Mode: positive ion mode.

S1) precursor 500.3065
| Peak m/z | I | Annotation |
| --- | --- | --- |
| 59.050 | 100 | C3H7O+ |
| 131.070 | 68 | C6H11O3+ |
| 117.055 | 29 | C5H9O3+ |
| 103.076 | 18 | C5H11O2+ |
| 103.039 | 9 | C4H7O3+ |
| 73.029 | 7 | C3H5O2+ |
| 74.097 | 7 |  |
| 89.060 | 4 | C4H9O2+ |
| 117.091 | 4 | C6H13O2+ |
| 85.065 | 3 |  |
| 87.044 | 3 |  |
| 57.034 | 2 |  |
| 175.096 | 2 |  |
| 101.060 | 2 |  |
Result: C22H46NO11+; most likely C22H42O11 as [M+NH4]+. No structure assigned. Class: Carboxylic acids and derivatives. Confidence 0.99. It comes off at 6.2 min.

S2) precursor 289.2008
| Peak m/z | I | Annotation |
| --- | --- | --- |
| 89.060 | 100 | C4H9O2+ |
| 133.086 | 37 | C6H13O3+ loss of C9H16O2 |
| 183.138 | 23 | C11H19O2+ loss of C4H10O3 |
| 99.044 | 10 | C5H7O2+ loss of C10H22O3 |
| 243.137 | 9 |  |
| 69.070 | 8 | C5H9+ |
| 95.086 | 8 | C7H11+ loss of C8H18O5 |
| 139.112 | 8 | C9H15O+ loss of C6H14O4 |
| 159.117 | 7 | C12H15+ loss of C3H14O5 |
| 201.128 | 7 | C14H17O+ loss of CH12O4 |
| 271.133 | 7 |  |
| 271.169 | 7 |  |
| 243.173 | 6 |  |
| 81.070 | 6 | C6H9+ |
| 173.096 | 6 | C12H13O+ loss of C3H16O4 |
| 93.070 | 6 | C7H9+ loss of C8H20O5 |
| 121.101 | 6 | C9H13+ loss of C6H16O5 |
| 187.111 | 6 |  |
Result: The ion is C15H29O5+. Confidence 0.94. It comes off at 6.2 min.

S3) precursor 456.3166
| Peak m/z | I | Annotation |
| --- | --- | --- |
| 59.050 | 100 | C3H7O+ |
| 131.070 | 61 | C6H11O3+ |
| 73.029 | 36 | C3H5O2+ |
| 117.091 | 12 | C6H13O2+ |
| 74.097 | 12 |  |
| 117.055 | 11 | C5H9O3+ |
| 103.076 | 9 | C5H11O2+ |
| 57.034 | 6 | C3H5O+ |
| 113.060 | 6 | C6H9O2+ |
| 189.112 | 4 |  |
| 89.060 | 3 |  |
| 175.132 | 3 |  |
| 127.075 | 3 |  |
| 143.107 | 3 |  |
| 55.019 | 2 |  |
Result: C21H46NO9+; most likely C21H42O9 as [M+NH4]+. No structure assigned. Confidence 0.95. It comes off at 6.2 min.
Possible structures for C21H42O9 [M+NH4]+ (probability): CC(O)COC(C)COC(C)COC(C)COC(C)COC(C)COCCC(=O)O (0.08); CC(O)COC(C)COC(C)COC(C)COC(C)COC(C)COC(C)C(=O)O (in silico) (0.06); something else (0.86)

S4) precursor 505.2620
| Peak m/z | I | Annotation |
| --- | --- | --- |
| 505.260 | 100 | precursor |
| 447.256 | 45 | C20H40NaO9+ loss of C2H2O2 |
| 433.238 | 11 |  |
| 389.257 | 9 |  |
| 74.097 | 4 |  |
| 331.171 | 3 |  |
| 107.085 | 3 | C8H11+ |
| 221.952 | 3 |  |
| 221.974 | 2 |  |
| 371.204 | 2 | C17H32NaO7+ loss of C5H10O4 |
| 375.234 | 2 |  |
| 109.101 | 2 | C8H13+ |
| 161.133 | 2 | C12H17+ |
| 81.070 | 2 | C6H9+ |
| 121.065 | 2 | C8H9O+ |
| 105.070 | 2 | C8H9+ |
| 389.201 | 2 |  |
| 159.116 | 2 |  |
Result: C22H42NaO11+; most likely C22H42O11 as [M+Na]+. No structure assigned. Confidence 0.93. It comes off at 6.3 min.
Possible structures for C22H42O11 [M+Na]+ (probability): C=CCOCCOCCOCCOCCOCCOCCOCCOCCOCCC(=O)O (0.42); CCCCCC(=O)OCCOCCOCCOCCOCCOCCOCCOCC(=O)O (0.17); O=C(O)CCOCCOCCOCCOCCOCCOCCOCCOC1CCCCO1 (0.08); something else (0.33)

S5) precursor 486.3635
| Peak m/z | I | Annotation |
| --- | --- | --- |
| 59.050 | 100 | C3H7O+ |
| 103.076 | 25 | C5H11O2+ |
| 117.091 | 17 | C6H13O2+ |
| 217.215 | 8 |  |
| 74.097 | 8 |  |
| 57.034 | 5 | C3H5O+ |
| 161.117 | 5 | C8H17O3+ |
| 175.133 | 4 |  |
| 103.039 | 2 |  |
| 303.325 | 2 |  |
| 89.060 | 2 |  |
Result: C23H52NO9+; most likely C23H48O9 as [M+NH4]+. No structure assigned. Class: Organooxygen compounds. Confidence 0.96. It comes off at 6.3 min.
Possible structures for C23H48O9 [M+NH4]+ (probability): CC(O)COC(C)COC(C)COC(C)COC(C)COC(C)COC(C)COCCO (in silico) (0.09); CC(CO)OCC(C)OCC(C)OCC(C)OCC(C)OCC(C)OCC(C)OCCO (in silico) (0.03); something else (0.88)

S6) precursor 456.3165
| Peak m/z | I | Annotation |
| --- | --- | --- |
| 59.050 | 100 | C3H7O+ |
| 131.070 | 49 | C6H11O3+ |
| 117.055 | 22 | C5H9O3+ |
| 103.076 | 11 | C5H11O2+ |
| 117.091 | 8 | C6H13O2+ |
| 74.097 | 5 |  |
| 89.060 | 4 | C4H9O2+ |
| 57.034 | 3 |  |
| 217.779 | 3 |  |
| 73.029 | 2 |  |
Result: C21H46NO9+; most likely C21H42O9 as [M+NH4]+. No structure assigned. Confidence 0.96. It comes off at 6.3 min.
Possible structures for C21H42O9 [M+NH4]+ (probability): CC(O)COC(C)COC(C)COC(C)COC(C)COC(C)COC(C)C(=O)O (in silico) (0.15); CC(O)COC(C)COC(C)COC(C)COC(C)COC(C)COCCC(=O)O (0.05); something else (0.80)

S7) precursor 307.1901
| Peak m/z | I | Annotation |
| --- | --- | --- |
| 151.075 | 100 | C9H11O2+ loss of C9H16O2 |
| 99.081 | 57 | C6H11O+ |
| 207.137 | 34 | C13H19O2+ loss of C5H8O2 |
| 189.127 | 32 | C13H17O+ loss of C5H10O3 |
| 123.081 | 22 | C8H11O+ loss of C10H16O3 |
| 217.148 | 21 |  |
| 81.070 | 21 | C6H9+ |
| 73.029 | 20 | C3H5O2+ |
| 89.060 | 15 |  |
| 171.101 | 15 | C9H15O3+ loss of C9H12O |
| 119.085 | 12 | C9H11+ loss of C9H16O4 |
| 109.065 | 11 | C7H9O+ loss of C11H18O3 |
| 145.100 | 10 | C11H13+ loss of C7H14O4 |
| 127.075 | 9 | C7H11O2+ loss of C11H16O2 |
| 289.180 | 8 | C18H25O3+ loss of H2O |
| 135.080 | 8 | C9H11O+ loss of C9H16O3 |
| 171.117 | 8 | C13H15+ loss of C5H12O4 |
| 83.086 | 8 | C6H11+ |
Result: C18H27O4+; most likely C18H26O4 as [M+H]+. No structure assigned. Confidence 0.91. It comes off at 6.4 min.

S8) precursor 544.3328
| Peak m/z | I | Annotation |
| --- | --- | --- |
| 59.050 | 100 | C3H7O+ |
| 117.055 | 85 | C5H9O3+ |
| 73.029 | 23 | C3H5O2+ |
| 103.039 | 14 | C4H7O3+ |
| 131.070 | 10 | C6H11O3+ |
| 74.097 | 10 |  |
| 99.045 | 9 | C5H7O2+ |
| 161.081 | 7 | C7H13O4+ |
| 113.060 | 7 | C6H9O2+ |
| 89.060 | 6 | C4H9O2+ |
| 57.034 | 3 |  |
| 175.098 | 3 |  |
| 127.075 | 3 |  |
| 117.091 | 3 |  |
| 87.044 | 3 |  |
| 55.019 | 2 |  |
| 69.070 | 2 |  |
| 77.060 | 2 |  |
Result: C24H50NO12+; most likely C24H46O12 as [M+NH4]+. No structure assigned. Class: Carboxylic acids and derivatives. Confidence 0.96. It comes off at 6.4 min.
Possible structures for C24H46O12 [M+NH4]+ (probability): COC(=O)COCCOCCOCCOCCOCCOCCOCCOCCC(=O)OC(C)(C)C (0.18); CCOC(=O)CCOCCOCCOCCOCCOCCOCCOCCOCCC(=O)OCC (0.06); CC(C)(C)OC(=O)CCOCCOCCOCCOCCOCCOCCOCCOCCC(=O)O (0.05); COC(=O)CCOCCOCCOCCOCCOCCOCCOCCOCC(=O)OC(C)(C)C (0.04); something else (0.67)

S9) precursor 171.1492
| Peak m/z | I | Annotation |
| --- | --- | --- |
| 89.071 | 100 | C3H9N2O+ loss of C6H10 |
| 72.045 | 91 | C3H6NO+ loss of C6H13N |
| 171.149 | 81 | precursor |
| 83.086 | 29 | C6H11+ loss of C3H8N2O |
| 156.093 | 20 |  |
| 55.055 | 13 | C4H7+ loss of C5H12N2O |
| 69.070 | 12 | C5H9+ loss of C4H10N2O |
| 143.085 | 11 |  |
| 148.977 | 5 |  |
| 129.070 | 5 |  |
| 128.062 | 5 |  |
| 97.065 | 3 |  |
| 89.940 | 2 |  |
| 73.029 | 2 |  |
| 57.070 | 2 |  |
Result: C9H19N2O+; most likely C9H18N2O as [M+H]+. No structure assigned. Confidence 0.90. It comes off at 6.4 min.
Possible structures for C9H18N2O [M+H]+ (probability): 3-Cyclohexyl-1,1-dimethylurea, CN(C)C(=O)NC1CCCCC1 (0.37); something else (0.63)

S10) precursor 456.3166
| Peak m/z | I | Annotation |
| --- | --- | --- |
| 59.050 | 100 | C3H7O+ |
| 131.070 | 60 | C6H11O3+ |
| 103.076 | 15 | C5H11O2+ |
| 74.097 | 11 |  |
| 117.091 | 6 | C6H13O2+ |
| 127.076 | 4 | C7H11O2+ |
| 57.034 | 3 |  |
| 85.065 | 3 |  |
| 189.111 | 2 |  |
| 115.075 | 2 |  |
| 89.060 | 2 |  |
Result: C21H46NO9+; most likely C21H42O9 as [M+NH4]+. No structure assigned. Confidence 0.97. It comes off at 6.5 min.
Possible structures for C21H42O9 [M+NH4]+ (probability): CC(O)COC(C)COC(C)COC(C)COC(C)COC(C)COC(C)C(=O)O (in silico) (0.06); CC(O)COC(C)COC(C)COC(C)COC(C)COC(C)COCCC(=O)O (0.04); something else (0.90)

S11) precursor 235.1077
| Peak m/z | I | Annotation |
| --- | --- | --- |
| 56.050 | 100 | C3H6N+ loss of C9H9NO3 |
| 92.050 | 34 | C6H6N+ loss of C6H9NO3 |
| 235.107 | 27 | precursor |
| 147.092 | 23 | C9H11N2+ loss of C3H4O3 |
| 116.071 | 17 | C5H10NO2+ loss of C7H5NO |
| 175.148 | 14 |  |
| 133.101 | 12 | C10H13+ loss of C2H2N2O3 |
| 119.086 | 12 | C9H11+ loss of C3H4N2O3 |
| 189.128 | 12 |  |
| 217.159 | 11 |  |
| 105.070 | 11 | C8H9+ loss of C4H6N2O3 |
| 161.096 | 10 | C11H13O+ loss of CH2N2O2 |
| 175.112 | 9 |  |
| 147.116 | 9 | C11H15+ loss of CN2O3 |
| 179.107 | 9 | C11H15O2+ loss of CN2O |
| 161.132 | 8 |  |
| 121.101 | 8 | C9H13+ loss of C3H2N2O3 |
| 107.086 | 8 | C8H11+ loss of C4H4N2O3 |
Result: The ion is C12H15N2O3+. Confidence 0.97. It comes off at 6.7 min.

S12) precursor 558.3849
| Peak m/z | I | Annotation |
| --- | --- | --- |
| 87.045 | 100 | C4H7O2+ |
| 59.050 | 29 | C3H7O+ |
| 89.060 | 24 | C4H9O2+ |
| 175.096 | 15 | C8H15O4+ |
| 74.097 | 15 |  |
| 127.075 | 11 | C7H11O2+ |
| 73.029 | 7 | C3H5O2+ |
| 129.091 | 7 | C7H13O2+ |
| 101.060 | 6 | C5H9O2+ |
| 233.137 | 6 |  |
| 131.070 | 5 | C6H11O3+ |
| 103.039 | 5 | C4H7O3+ |
| 117.091 | 5 | C6H13O2+ |
| 133.086 | 4 | C6H13O3+ |
| 83.050 | 4 |  |
| 69.070 | 3 |  |
| 303.311 | 3 |  |
| 170.916 | 3 |  |
Result: C26H56NO11+; most likely C26H52O11 as [M+NH4]+. No structure assigned. Confidence 0.95. It comes off at 6.7 min.

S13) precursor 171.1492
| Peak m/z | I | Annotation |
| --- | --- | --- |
| 89.071 | 100 | C3H9N2O+ loss of C6H10 |
| 72.045 | 86 | C3H6NO+ loss of C6H13N |
| 171.149 | 83 | precursor |
| 83.086 | 25 | C6H11+ loss of C3H8N2O |
| 143.085 | 16 |  |
| 156.094 | 14 |  |
| 55.055 | 13 | C4H7+ loss of C5H12N2O |
| 69.070 | 8 | C5H9+ loss of C4H10N2O |
| 148.977 | 7 |  |
| 128.062 | 5 |  |
| 57.071 | 3 |  |
| 129.071 | 3 |  |
| 107.951 | 3 |  |
| 89.940 | 2 |  |
| 142.077 | 2 |  |
| 111.080 | 2 |  |
Result: C9H19N2O+; most likely C9H18N2O as [M+H]+. No structure assigned. Confidence 0.90. It comes off at 6.7 min.
Possible structures for C9H18N2O [M+H]+ (probability): 3-Cyclohexyl-1,1-dimethylurea, CN(C)C(=O)NC1CCCCC1 (0.37); something else (0.63)

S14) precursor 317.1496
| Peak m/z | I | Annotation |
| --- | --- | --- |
| 229.134 | 100 | C14H17N2O+ loss of C3H4O3 |
| 257.128 | 61 | C15H17N2O2+ loss of C2H4O2 |
| 289.154 | 42 |  |
| 271.142 | 41 |  |
| 74.097 | 38 | C4H12N+ |
| 219.112 | 16 |  |
| 299.132 | 15 |  |
| 299.165 | 15 |  |
| 95.086 | 14 | C7H11+ |
| 107.086 | 14 | C8H11+ |
| 271.171 | 13 |  |
| 121.101 | 13 | C9H13+ loss of C8H8N2O4 |
| 145.101 | 13 | C11H13+ loss of C6H8N2O4 |
| 69.071 | 12 | C5H9+ |
| 81.070 | 12 | C6H9+ |
| 157.101 | 12 | C12H13+ loss of C5H8N2O4 |
| 119.086 | 11 | C9H11+ loss of C8H10N2O4 |
| 173.096 | 11 | C12H13O+ loss of C5H8N2O3 |
Result: The ion is C17H21N2O4+. Confidence 0.99. It comes off at 6.7 min.

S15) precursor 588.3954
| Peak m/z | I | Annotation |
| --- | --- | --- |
| 59.050 | 100 | C3H7O+ |
| 103.039 | 43 | C4H7O3+ |
| 117.055 | 27 | C5H9O3+ |
| 74.097 | 20 |  |
| 117.091 | 18 | C6H13O2+ |
| 89.060 | 11 | C4H9O2+ |
| 127.075 | 7 | C7H11O2+ |
| 101.060 | 7 | C5H9O2+ |
| 57.034 | 6 | C3H5O+ |
| 147.065 | 6 | C6H11O4+ |
| 131.071 | 5 | C6H11O3+ |
| 87.045 | 5 | C4H7O2+ |
| 339.951 | 5 |  |
| 83.050 | 4 | C5H7O+ |
| 487.167 | 4 |  |
| 74.101 | 4 |  |
| 103.076 | 4 |  |
| 80.040 | 3 |  |
Result: C27H58NO12+; most likely C27H54O12 as [M+NH4]+. No structure assigned. Class: Carboxylic acids and derivatives. Confidence 0.95. It comes off at 6.8 min.

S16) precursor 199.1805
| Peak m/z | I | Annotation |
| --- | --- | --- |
| 74.097 | 100 | C4H12N+ loss of C7H11NO |
| 100.076 | 29 | C5H10NO+ loss of C6H13N |
| 199.180 | 22 | precursor |
| 83.086 | 7 | C6H11+ loss of C5H12N2O |
| 72.045 | 7 | C3H6NO+ loss of C8H17N |
| 157.101 | 6 |  |
| 143.085 | 6 |  |
| 171.116 | 5 |  |
| 69.070 | 5 | C5H9+ loss of C6H14N2O |
| 55.055 | 4 |  |
| 171.080 | 3 |  |
| 164.151 | 3 |  |
| 146.962 | 2 |  |
| 128.951 | 2 |  |
| 129.070 | 2 |  |
Result: C11H23N2O+; most likely C11H22N2O as [M+H]+. No structure assigned. Class: Organic carbonic acids and derivatives. Confidence 0.93. It comes off at 6.8 min.
Possible structures for C11H22N2O [M+H]+ (probability): 3-cyclohexyl-1,1-diethylurea, CCN(CC)C(=O)NC1CCCCC1 (0.20); something else (0.80)

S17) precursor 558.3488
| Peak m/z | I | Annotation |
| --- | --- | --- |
| 59.050 | 100 | C3H7O+ |
| 131.070 | 75 | C6H11O3+ |
| 103.076 | 18 | C5H11O2+ |
| 103.039 | 16 | C4H7O3+ |
| 74.097 | 11 |  |
| 89.060 | 8 | C4H9O2+ |
| 117.055 | 5 | C5H9O3+ |
| 87.045 | 5 | C4H7O2+ |
| 133.086 | 4 |  |
| 73.029 | 4 |  |
| 85.065 | 4 |  |
| 117.091 | 3 |  |
| 57.034 | 3 |  |
| 101.060 | 2 |  |
| 99.081 | 2 |  |
Result: C25H52NO12+; most likely C25H48O12 as [M+NH4]+. No structure assigned. Class: Carboxylic acids and derivatives. Confidence 0.97. It comes off at 6.8 min.
Possible structures for C25H48O12 [M+NH4]+ (probability): CCOC(=O)CCOCCOCCOCCOCCOCCOCCOCCOCC(=O)OC(C)(C)C (0.06); CCOC(=O)COCCOCCOCCOCCOCCOCCOCCOCCC(=O)OC(C)(C)C (in silico) (0.05); something else (0.89)

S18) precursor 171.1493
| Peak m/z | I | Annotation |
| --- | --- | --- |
| 89.071 | 100 | C3H9N2O+ loss of C6H10 |
| 72.045 | 92 | C3H6NO+ loss of C6H13N |
| 171.149 | 88 | precursor |
| 83.086 | 30 | C6H11+ loss of C3H8N2O |
| 156.094 | 19 |  |
| 143.086 | 14 |  |
| 55.055 | 12 | C4H7+ loss of C5H12N2O |
| 69.070 | 8 | C5H9+ loss of C4H10N2O |
| 148.977 | 6 |  |
| 129.070 | 4 |  |
| 57.071 | 3 |  |
| 128.063 | 3 |  |
| 97.065 | 2 |  |
| 111.081 | 2 |  |
| 130.966 | 2 |  |
Result: C9H19N2O+; most likely C9H18N2O as [M+H]+. No structure assigned. Confidence 0.90. It comes off at 6.8 min.
Possible structures for C9H18N2O [M+H]+ (probability): 3-Cyclohexyl-1,1-dimethylurea, CN(C)C(=O)NC1CCCCC1 (0.37); something else (0.63)

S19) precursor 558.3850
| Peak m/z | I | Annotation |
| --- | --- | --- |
| 59.050 | 100 | C3H7O+ |
| 73.029 | 98 | C3H5O2+ |
| 131.070 | 72 | C6H11O3+ |
| 117.055 | 71 | C5H9O3+ |
| 113.060 | 16 | C6H9O2+ |
| 57.034 | 10 | C3H5O+ |
| 74.097 | 9 |  |
| 117.091 | 7 | C6H13O2+ |
| 89.060 | 7 | C4H9O2+ |
| 219.987 | 7 |  |
| 103.076 | 7 | C5H11O2+ |
| 189.112 | 6 | C9H17O4+ |
| 103.039 | 5 | C4H7O3+ |
| 133.086 | 3 |  |
| 127.075 | 3 |  |
| 183.138 | 2 |  |
| 175.095 | 2 |  |
| 99.081 | 2 |  |
Result: C26H56NO11+; most likely C26H52O11 as [M+NH4]+. No structure assigned. Confidence 0.94. It comes off at 6.9 min.

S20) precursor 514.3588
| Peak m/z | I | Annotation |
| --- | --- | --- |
| 59.050 | 100 | C3H7O+ |
| 131.070 | 56 | C6H11O3+ |
| 73.029 | 22 | C3H5O2+ |
| 103.076 | 14 | C5H11O2+ |
| 117.091 | 13 | C6H13O2+ |
| 74.097 | 7 |  |
| 57.034 | 7 | C3H5O+ |
| 117.055 | 7 | C5H9O3+ |
| 113.060 | 5 | C6H9O2+ |
| 89.060 | 3 |  |
| 189.112 | 3 |  |
| 217.950 | 3 |  |
| 85.065 | 3 |  |
| 87.045 | 3 |  |
| 175.133 | 3 |  |
| 115.075 | 2 |  |
| 103.039 | 2 |  |
Result: C24H52NO10+; most likely C24H48O10 as [M+NH4]+. No structure assigned. Confidence 0.94. It comes off at 6.9 min.
Possible structures for C24H48O10 [M+NH4]+ (probability): CC(O)COC(C)COC(C)COC(C)COC(C)COC(C)COC(C)COC(C)C(=O)O (in silico) (0.16); CC(O)COC(C)COC(C)COC(C)C(=O)OC(C)COC(C)COC(C)COC(C)CO (0.08); CC(O)COC(C)COC(C)COC(C)COC(C)COC(C)COC(C)COCCC(=O)O (0.04); something else (0.72)

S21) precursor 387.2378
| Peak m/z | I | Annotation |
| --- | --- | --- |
| 97.102 | 100 | C7H13+ |
| 125.096 | 84 | C8H13O+ |
| 55.055 | 56 | C4H7+ |
| 189.112 | 43 | C9H17O4+ loss of C11H18O3 |
| 107.086 | 40 | C8H11+ |
| 83.086 | 40 | C6H11+ |
| 79.055 | 27 | C6H7+ |
| 81.070 | 23 | C6H9+ |
| 69.071 | 16 | C5H9+ |
| 67.055 | 15 | C5H7+ |
| 135.081 | 11 | C9H11O+ |
| 69.034 | 10 | C4H5O+ |
| 93.070 | 9 | C7H9+ |
| 83.049 | 8 | C5H7O+ |
| 95.086 | 8 | C7H11+ |
| 153.091 | 7 | C9H13O2+ |
| 109.101 | 7 | C8H13+ |
| 123.080 | 7 | C8H11O+ |
Result: The ion is C20H35O7+. Confidence 1.00. It comes off at 7.0 min.

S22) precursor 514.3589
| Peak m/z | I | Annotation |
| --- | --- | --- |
| 59.050 | 100 | C3H7O+ |
| 131.070 | 59 | C6H11O3+ |
| 103.076 | 15 | C5H11O2+ |
| 117.091 | 8 | C6H13O2+ |
| 74.097 | 7 |  |
| 117.055 | 7 | C5H9O3+ |
| 218.959 | 5 |  |
| 57.034 | 4 |  |
| 155.106 | 3 |  |
| 85.065 | 2 |  |
| 175.132 | 2 |  |
Result: C24H52NO10+; most likely C24H48O10 as [M+NH4]+. No structure assigned. Confidence 0.96. It comes off at 7.2 min.
Possible structures for C24H48O10 [M+NH4]+ (probability): CC(O)COC(C)COC(C)COC(C)COC(C)COC(C)COC(C)COC(C)C(=O)O (in silico) (0.16); CC(O)COC(C)COC(C)COC(C)C(=O)OC(C)COC(C)COC(C)COC(C)CO (0.08); CC(O)COC(C)COC(C)COC(C)COC(C)COC(C)COC(C)COCCC(=O)O (0.04); something else (0.72)

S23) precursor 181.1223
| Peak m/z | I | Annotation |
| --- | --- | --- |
| 111.044 | 100 | C6H7O2+ loss of C5H10 |
| 181.122 | 37 | precursor |
| 107.086 | 36 | C8H11+ loss of C3H6O2 |
| 125.060 | 36 | C7H9O2+ loss of C4H8 |
| 135.080 | 31 | C9H11O+ loss of C2H6O |
| 135.117 | 27 | C10H15+ loss of CH2O2 |
| 55.055 | 26 | C4H7+ loss of C7H10O2 |
| 163.112 | 22 | C11H15O+ loss of H2O |
| 121.101 | 19 | C9H13+ loss of C2H4O2 |
| 95.086 | 19 | C7H11+ loss of C4H6O2 |
| 93.070 | 18 | C7H9+ loss of C4H8O2 |
| 57.071 | 17 | C4H9+ loss of C7H8O2 |
| 145.101 | 17 | C11H13+ loss of 2 H2O |
| 83.050 | 14 | C5H7O+ loss of C6H10O |
| 81.070 | 10 | C6H9+ loss of C5H8O2 |
| 121.065 | 7 | C8H9O+ loss of C3H8O |
| 109.065 | 7 | C7H9O+ loss of C4H8O |
| 123.080 | 7 | C8H11O+ loss of C3H6O |
Result: C11H17O2+; most likely C11H16O2 as [M+H]+. No structure assigned. Confidence 0.85. It comes off at 7.3 min.

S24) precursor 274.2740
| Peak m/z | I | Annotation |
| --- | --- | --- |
| 274.274 | 100 | precursor |
| 60.081 | 25 | C3H10N+ |
| 57.071 | 14 | C4H9+ |
| 71.086 | 7 | C5H11+ |
| 85.102 | 6 | C6H13+ loss of C10H23NO2 |
| 75.045 | 3 | C3H7O2+ loss of C13H29N |
| 88.076 | 2 | C4H10NO+ loss of C12H26O |
| 57.034 | 2 | C3H5O+ |
| 218.071 | 2 |  |
| 106.086 | 2 | C4H12NO2+ loss of C12H24 |
| 256.264 | 1 | C16H34NO+ loss of H2O |
| 83.086 | 1 | C6H11+ loss of C10H25NO2 |
| 70.066 | 1 | C4H8N+ |
| 156.088 | 1 |  |
| 102.092 | 1 |  |
| 69.070 | 1 |  |
| 55.055 | 1 |  |
Result: The ion is C16H36NO2+. Confidence 1.00. It comes off at 7.3 min.

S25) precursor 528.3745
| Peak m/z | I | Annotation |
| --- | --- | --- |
| 59.050 | 100 | C3H7O+ |
| 87.045 | 88 | C4H7O2+ |
| 131.070 | 46 | C6H11O3+ |
| 74.097 | 29 |  |
| 115.076 | 18 | C6H11O2+ |
| 89.060 | 16 | C4H9O2+ |
| 69.070 | 15 | C5H9+ |
| 101.060 | 15 | C5H9O2+ |
| 117.091 | 13 | C6H13O2+ |
| 103.076 | 11 | C5H11O2+ |
| 133.086 | 10 | C6H13O3+ |
| 127.075 | 7 | C7H11O2+ |
| 303.327 | 7 |  |
| 81.070 | 7 | C6H9+ |
| 57.034 | 7 | C3H5O+ |
| 141.091 | 7 | C8H13O2+ |
| 203.127 | 6 |  |
| 145.086 | 6 | C7H13O3+ |
Result: The ion is C25H54NO10+. Confidence 0.94. It comes off at 7.3 min.

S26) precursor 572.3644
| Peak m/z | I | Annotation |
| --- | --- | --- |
| 59.050 | 100 | C3H7O+ |
| 131.070 | 75 | C6H11O3+ |
| 87.045 | 47 | C4H7O2+ |
| 117.055 | 24 | C5H9O3+ |
| 89.060 | 13 | C4H9O2+ |
| 73.029 | 11 | C3H5O2+ |
| 103.076 | 11 | C5H11O2+ |
| 74.097 | 10 |  |
| 117.091 | 7 | C6H13O2+ |
| 57.034 | 6 | C3H5O+ |
| 141.090 | 6 | C8H13O2+ |
| 69.070 | 5 | C5H9+ |
| 133.085 | 5 | C6H13O3+ |
| 115.075 | 5 | C6H11O2+ |
| 101.060 | 4 | C5H9O2+ |
| 127.075 | 4 |  |
| 113.060 | 4 |  |
| 85.065 | 3 |  |
Result: C26H54NO12+; most likely C26H50O12 as [M+NH4]+. No structure assigned. Confidence 0.95. It comes off at 7.4 min.

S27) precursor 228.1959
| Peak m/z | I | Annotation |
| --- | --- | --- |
| 95.086 | 100 | C7H11+ loss of C6H15NO2 |
| 109.102 | 54 | C8H13+ loss of C5H13NO2 |
| 81.070 | 48 | C6H9+ loss of C7H17NO2 |
| 83.086 | 43 | C6H11+ loss of C7H15NO2 |
| 67.055 | 38 | C5H7+ loss of C8H19NO2 |
| 175.148 | 33 | C13H19+ loss of 2 H2O + NH3 |
| 55.055 | 23 | C4H7+ loss of C9H19NO2 |
| 97.102 | 23 | C7H13+ loss of C6H13NO2 |
| 69.071 | 21 | C5H9+ loss of C8H17NO2 |
| 133.102 | 12 | C10H13+ loss of C3H13NO2 |
| 193.158 | 11 | C13H21O+ loss of H2O + NH3 |
| 119.086 | 10 | C9H11+ loss of C4H15NO2 |
| 93.071 | 9 | C7H9+ loss of C6H17NO2 |
| 123.117 | 9 | C9H15+ loss of C4H11NO2 |
| 111.081 | 8 | C7H11O+ loss of C6H15NO |
| 147.117 | 7 | C11H15+ loss of C2H11NO2 |
| 97.065 | 6 | C6H9O+ loss of C7H17NO |
| 151.148 | 6 | C11H19+ loss of C2H7NO2 |
Result: The ion is C13H26NO2+. Class: Fatty Acyls. Confidence 1.00. It comes off at 7.4 min.

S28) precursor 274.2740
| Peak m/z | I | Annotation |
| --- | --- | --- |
| 274.274 | 100 | precursor |
| 60.081 | 22 | C3H10N+ |
| 57.071 | 13 | C4H9+ |
| 71.086 | 8 | C5H11+ |
| 85.102 | 7 | C6H13+ loss of C10H23NO2 |
| 88.076 | 5 | C4H10NO+ loss of C12H26O |
| 75.044 | 3 | C3H7O2+ loss of C13H29N |
| 106.087 | 2 | C4H12NO2+ loss of C12H24 |
| 70.066 | 2 | C4H8N+ |
| 256.263 | 2 |  |
| 228.139 | 2 |  |
| 57.034 | 2 | C3H5O+ |
| 102.092 | 1 | C5H12NO+ loss of C11H24O |
| 83.086 | 1 | C6H11+ loss of C10H25NO2 |
| 56.980 | 1 |  |
Result: The ion is C16H36NO2+. Confidence 1.00. It comes off at 7.4 min.

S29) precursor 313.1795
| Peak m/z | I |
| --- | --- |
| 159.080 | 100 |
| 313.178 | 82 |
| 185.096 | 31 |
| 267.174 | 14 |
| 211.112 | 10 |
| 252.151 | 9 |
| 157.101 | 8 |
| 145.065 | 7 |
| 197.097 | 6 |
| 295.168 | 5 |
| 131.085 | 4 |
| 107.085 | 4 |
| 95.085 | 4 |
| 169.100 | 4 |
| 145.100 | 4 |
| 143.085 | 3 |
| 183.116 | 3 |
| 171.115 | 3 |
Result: Unassigned. It comes off at 7.4 min.

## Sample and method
Source given for the study: environmental samples
Instrument: Q Exactive HF
Preparation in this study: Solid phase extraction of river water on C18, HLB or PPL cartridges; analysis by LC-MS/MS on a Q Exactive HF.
Material: river water dissolved organic matter
Extract: PPL solid phase extraction
Title: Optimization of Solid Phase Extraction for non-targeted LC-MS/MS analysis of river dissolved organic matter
